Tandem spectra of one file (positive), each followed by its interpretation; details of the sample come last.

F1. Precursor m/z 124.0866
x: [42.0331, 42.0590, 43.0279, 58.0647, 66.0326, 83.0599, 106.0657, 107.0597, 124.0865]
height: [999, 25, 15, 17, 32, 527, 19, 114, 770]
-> Main product ions: 107.0597 C6H7N2+, 83.0599 C4H7N2+, 42.0331 C2H4N+. The ion is C6H10N3+. Estimated probability 1.00. Eluted at 15.7 min.

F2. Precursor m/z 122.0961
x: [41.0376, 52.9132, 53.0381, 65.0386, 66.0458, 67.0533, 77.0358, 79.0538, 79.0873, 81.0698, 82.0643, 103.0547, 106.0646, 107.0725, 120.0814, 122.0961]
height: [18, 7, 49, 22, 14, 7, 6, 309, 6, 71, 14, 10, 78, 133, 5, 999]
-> Fragment formulas: 106.0646 C7H8N+, 81.0698 C6H9+, 79.0538 C6H7+. The ion is C8H12N+. Class: Pyridines and derivatives. Estimated probability 1.00. Eluted at 15.6 min.

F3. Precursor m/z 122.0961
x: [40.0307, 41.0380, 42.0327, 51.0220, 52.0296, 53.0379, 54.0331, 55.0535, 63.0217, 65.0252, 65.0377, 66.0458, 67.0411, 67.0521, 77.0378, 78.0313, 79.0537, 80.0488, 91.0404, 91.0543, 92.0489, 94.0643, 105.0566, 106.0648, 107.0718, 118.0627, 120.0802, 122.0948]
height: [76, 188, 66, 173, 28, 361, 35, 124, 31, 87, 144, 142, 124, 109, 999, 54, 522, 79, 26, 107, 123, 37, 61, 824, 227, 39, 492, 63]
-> Assigned ions: 106.0648 C7H8N+, 79.0537 C6H7+, 77.0378 C6H5+, 53.0379 C4H5+, 51.0220 C4H3+, 41.0380 C3H5+. Ion C8H12N+, likely [M+H]+ of C8H11N; structure open. Class: Pyridines and derivatives. Estimated probability 0.99. Eluted at 15.5 min.
Ranked candidates for C8H11N [M+H]+: 2,4,6-Trimethylpyridine, Cc1cc(C)nc(C)c1 (0.28) | 2,3,6-trimethylpyridine, Cc1ccc(C)c(C)n1 (0.06) | 2,3,5-Trimethylpyridine, Cc1cnc(C)c(C)c1 (0.04) | other (0.62)

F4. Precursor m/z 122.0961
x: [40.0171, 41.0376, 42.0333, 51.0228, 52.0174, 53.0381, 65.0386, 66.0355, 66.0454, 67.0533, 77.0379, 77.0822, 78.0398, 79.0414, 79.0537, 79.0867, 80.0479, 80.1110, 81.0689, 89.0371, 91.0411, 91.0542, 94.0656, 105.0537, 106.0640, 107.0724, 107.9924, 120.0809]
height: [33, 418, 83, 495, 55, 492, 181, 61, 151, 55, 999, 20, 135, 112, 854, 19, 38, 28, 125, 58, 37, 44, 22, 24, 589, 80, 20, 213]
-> Main product ions: 79.0537 C6H7+, 77.0379 C6H5+. The ion is C8H12N+. Class: Pyridines and derivatives. Estimated probability 1.00. Eluted at 15.6 min.

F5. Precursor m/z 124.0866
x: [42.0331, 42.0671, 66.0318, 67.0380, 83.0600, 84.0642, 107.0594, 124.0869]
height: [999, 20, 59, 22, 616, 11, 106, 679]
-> Fragments: 107.0594 C6H7N2+, 83.0600 C4H7N2+, 42.0331 C2H4N+. The ion is C6H10N3+. Estimated probability 1.00. Eluted at 15.6 min.

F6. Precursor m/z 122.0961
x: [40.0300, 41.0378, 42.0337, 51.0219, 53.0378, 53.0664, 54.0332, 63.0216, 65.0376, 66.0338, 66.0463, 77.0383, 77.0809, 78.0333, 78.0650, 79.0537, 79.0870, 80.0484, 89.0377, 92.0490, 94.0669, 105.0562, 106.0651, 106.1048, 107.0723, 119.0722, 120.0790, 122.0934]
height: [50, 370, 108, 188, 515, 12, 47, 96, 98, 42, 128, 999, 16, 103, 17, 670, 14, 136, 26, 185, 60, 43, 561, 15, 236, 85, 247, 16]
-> Fragments: 106.0651 C7H8N+, 79.0537 C6H7+, 77.0383 C6H5+, 53.0378 C4H5+. The ion is C8H12N+. Class: Pyridines and derivatives. Estimated probability 1.00. Eluted at 15.7 min.

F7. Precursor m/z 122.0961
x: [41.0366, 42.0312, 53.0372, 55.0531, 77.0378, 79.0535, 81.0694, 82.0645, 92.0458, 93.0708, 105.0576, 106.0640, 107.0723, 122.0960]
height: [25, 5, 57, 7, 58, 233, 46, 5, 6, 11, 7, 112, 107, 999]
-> Fragments: 106.0640 C7H8N+, 79.0535 C6H7+. The ion is C8H12N+. Class: Pyridines and derivatives. Estimated probability 1.00. Eluted at 15.6 min.

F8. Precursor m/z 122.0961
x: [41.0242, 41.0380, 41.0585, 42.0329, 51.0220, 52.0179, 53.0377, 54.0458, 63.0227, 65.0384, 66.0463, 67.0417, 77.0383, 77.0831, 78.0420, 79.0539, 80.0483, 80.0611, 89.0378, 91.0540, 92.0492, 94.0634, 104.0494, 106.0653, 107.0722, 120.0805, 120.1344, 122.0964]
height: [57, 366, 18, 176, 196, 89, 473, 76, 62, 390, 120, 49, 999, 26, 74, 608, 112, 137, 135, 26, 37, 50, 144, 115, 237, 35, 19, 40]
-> Peaks explained: 79.0539 C6H7+, 77.0383 C6H5+, 65.0384 C5H5+, 53.0377 C4H5+. The ion is C8H12N+. Class: Pyridines and derivatives. Estimated probability 1.00. Eluted at 15.6 min.

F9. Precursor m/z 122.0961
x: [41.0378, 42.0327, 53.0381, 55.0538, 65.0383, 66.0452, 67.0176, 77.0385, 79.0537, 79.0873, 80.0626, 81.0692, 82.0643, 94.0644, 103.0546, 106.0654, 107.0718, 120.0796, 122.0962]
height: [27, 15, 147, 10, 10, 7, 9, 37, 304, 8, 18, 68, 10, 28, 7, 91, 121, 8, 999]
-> Main product ions: 79.0537 C6H7+, 53.0381 C4H5+. Ion C8H12N+, likely [M+H]+ of C8H11N; structure open. Class: Pyridines and derivatives. Estimated probability 0.98. Eluted at 15.7 min.
Ranked candidates for C8H11N [M+H]+: 2,4,6-Trimethylpyridine, Cc1cc(C)nc(C)c1 (0.48) | 2,3,6-trimethylpyridine, Cc1ccc(C)c(C)n1 (0.06) | other (0.46)

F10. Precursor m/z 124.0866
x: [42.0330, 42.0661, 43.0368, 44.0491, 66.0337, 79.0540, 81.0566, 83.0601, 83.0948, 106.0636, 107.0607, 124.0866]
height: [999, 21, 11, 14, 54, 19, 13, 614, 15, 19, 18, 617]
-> The ion is C6H10N3+. Estimated probability 0.98. Eluted at 15.5 min.

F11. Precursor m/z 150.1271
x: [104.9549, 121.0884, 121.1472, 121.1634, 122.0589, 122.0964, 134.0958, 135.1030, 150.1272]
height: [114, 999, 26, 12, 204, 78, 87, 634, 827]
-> Assigned ions: 134.0958 C9H12N+, 122.0964 C8H12N+. The ion is C10H16N+. Estimated probability 1.00. Eluted at 15.7 min.

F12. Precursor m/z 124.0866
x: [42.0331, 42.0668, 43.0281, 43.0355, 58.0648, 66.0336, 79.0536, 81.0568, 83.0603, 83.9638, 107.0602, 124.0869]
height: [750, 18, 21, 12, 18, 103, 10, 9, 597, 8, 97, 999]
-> Fragments: 83.0603 C4H7N2+, 42.0331 C2H4N+. The ion is C6H10N3+. Estimated probability 1.00. Eluted at 15.6 min.

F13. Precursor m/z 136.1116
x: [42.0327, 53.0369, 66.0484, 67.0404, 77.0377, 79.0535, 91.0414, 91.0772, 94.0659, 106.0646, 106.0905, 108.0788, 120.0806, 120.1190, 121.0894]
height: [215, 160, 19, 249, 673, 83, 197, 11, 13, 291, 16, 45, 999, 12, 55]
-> Fragment formulas: 120.0806 C8H10N+, 106.0646 C7H8N+, 79.0535 C6H7+, 77.0377 C6H5+. The ion is C9H14N+. Estimated probability 1.00. Eluted at 15.6 min.

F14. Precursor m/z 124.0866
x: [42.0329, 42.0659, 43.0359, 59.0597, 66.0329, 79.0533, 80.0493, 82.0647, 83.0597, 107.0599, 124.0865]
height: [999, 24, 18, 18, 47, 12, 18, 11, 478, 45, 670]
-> Assigned ions: 83.0597 C4H7N2+, 66.0329 C4H4N+, 42.0329 C2H4N+. The ion is C6H10N3+. Estimated probability 0.98. Eluted at 15.5 min.

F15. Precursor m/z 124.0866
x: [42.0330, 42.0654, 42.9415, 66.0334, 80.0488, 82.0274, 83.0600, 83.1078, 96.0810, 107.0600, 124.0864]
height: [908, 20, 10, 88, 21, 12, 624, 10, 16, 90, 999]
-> Peaks explained: 83.0600 C4H7N2+, 42.0330 C2H4N+. The ion is C6H10N3+. Estimated probability 1.00. Eluted at 15.6 min.

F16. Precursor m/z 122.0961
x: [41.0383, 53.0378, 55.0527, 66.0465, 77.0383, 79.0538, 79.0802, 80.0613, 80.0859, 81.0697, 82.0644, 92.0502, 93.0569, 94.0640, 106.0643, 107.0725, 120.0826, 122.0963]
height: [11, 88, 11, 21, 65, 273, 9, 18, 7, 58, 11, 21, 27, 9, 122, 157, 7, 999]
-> Fragments: 106.0643 C7H8N+, 79.0538 C6H7+, 77.0383 C6H5+, 53.0378 C4H5+. The ion is C8H12N+. Class: Pyridines and derivatives. Estimated probability 1.00. Eluted at 15.6 min.

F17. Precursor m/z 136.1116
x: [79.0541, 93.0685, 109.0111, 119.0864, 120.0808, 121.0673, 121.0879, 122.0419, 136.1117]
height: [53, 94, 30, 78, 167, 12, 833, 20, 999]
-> The ion is C9H14N+. Estimated probability 1.00. Eluted at 15.6 min.

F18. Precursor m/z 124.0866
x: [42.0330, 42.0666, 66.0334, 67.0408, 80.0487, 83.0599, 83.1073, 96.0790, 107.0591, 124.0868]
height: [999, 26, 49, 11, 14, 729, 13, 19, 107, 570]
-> Fragments: 107.0591 C6H7N2+, 83.0599 C4H7N2+, 66.0334 C4H4N+, 42.0330 C2H4N+. The ion is C6H10N3+. Estimated probability 1.00. Eluted at 15.7 min.

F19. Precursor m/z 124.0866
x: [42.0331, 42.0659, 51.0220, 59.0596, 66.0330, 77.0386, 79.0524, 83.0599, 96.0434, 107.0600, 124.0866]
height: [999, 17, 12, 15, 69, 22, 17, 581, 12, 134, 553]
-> Fragment formulas: 107.0600 C6H7N2+, 83.0599 C4H7N2+, 42.0331 C2H4N+. The ion is C6H10N3+. Estimated probability 1.00. Eluted at 15.5 min.

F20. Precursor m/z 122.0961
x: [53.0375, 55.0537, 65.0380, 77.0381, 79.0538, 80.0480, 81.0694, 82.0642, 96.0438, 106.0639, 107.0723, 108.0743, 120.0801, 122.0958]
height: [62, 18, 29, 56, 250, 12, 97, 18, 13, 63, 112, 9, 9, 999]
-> Main product ions: 106.0639 C7H8N+, 81.0694 C6H9+, 79.0538 C6H7+, 77.0381 C6H5+, 65.0380 C5H5+, 53.0375 C4H5+. The ion is C8H12N+. Class: Pyridines and derivatives. Estimated probability 1.00. Eluted at 15.7 min.

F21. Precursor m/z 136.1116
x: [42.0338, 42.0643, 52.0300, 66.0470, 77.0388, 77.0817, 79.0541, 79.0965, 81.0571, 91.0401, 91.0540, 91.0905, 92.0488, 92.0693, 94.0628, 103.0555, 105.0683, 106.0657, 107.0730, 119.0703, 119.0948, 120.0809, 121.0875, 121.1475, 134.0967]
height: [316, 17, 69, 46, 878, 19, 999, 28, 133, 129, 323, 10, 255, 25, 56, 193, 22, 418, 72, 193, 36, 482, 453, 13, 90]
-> Fragment formulas: 120.0809 C8H10N+, 106.0657 C7H8N+, 79.0541 C6H7+, 77.0388 C6H5+. The ion is C9H14N+. Estimated probability 1.00. Eluted at 15.6 min.

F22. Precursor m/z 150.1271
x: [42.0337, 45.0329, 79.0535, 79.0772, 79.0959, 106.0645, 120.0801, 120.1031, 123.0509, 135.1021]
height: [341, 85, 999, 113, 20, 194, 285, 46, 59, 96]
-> Assigned ions: 120.0801 C8H10N+, 106.0645 C7H8N+, 79.0535 C6H7+, 42.0337 C2H4N+. The ion is C10H16N+. Estimated probability 1.00. Eluted at 15.7 min.

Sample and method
Source: Aspergillus section Flavi
MS platform: Agilent Quadrupole Time-of-Flight LC/MS
Preparation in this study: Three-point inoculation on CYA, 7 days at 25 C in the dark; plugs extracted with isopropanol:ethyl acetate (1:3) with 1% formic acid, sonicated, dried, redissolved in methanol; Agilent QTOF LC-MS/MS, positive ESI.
Medium: Czapek yeast agar (CYA)
Extract: isopropanol:ethyl acetate (1:3) with 1% formic acid
Material: agar culture plugs
Time: 7 days
Dataset: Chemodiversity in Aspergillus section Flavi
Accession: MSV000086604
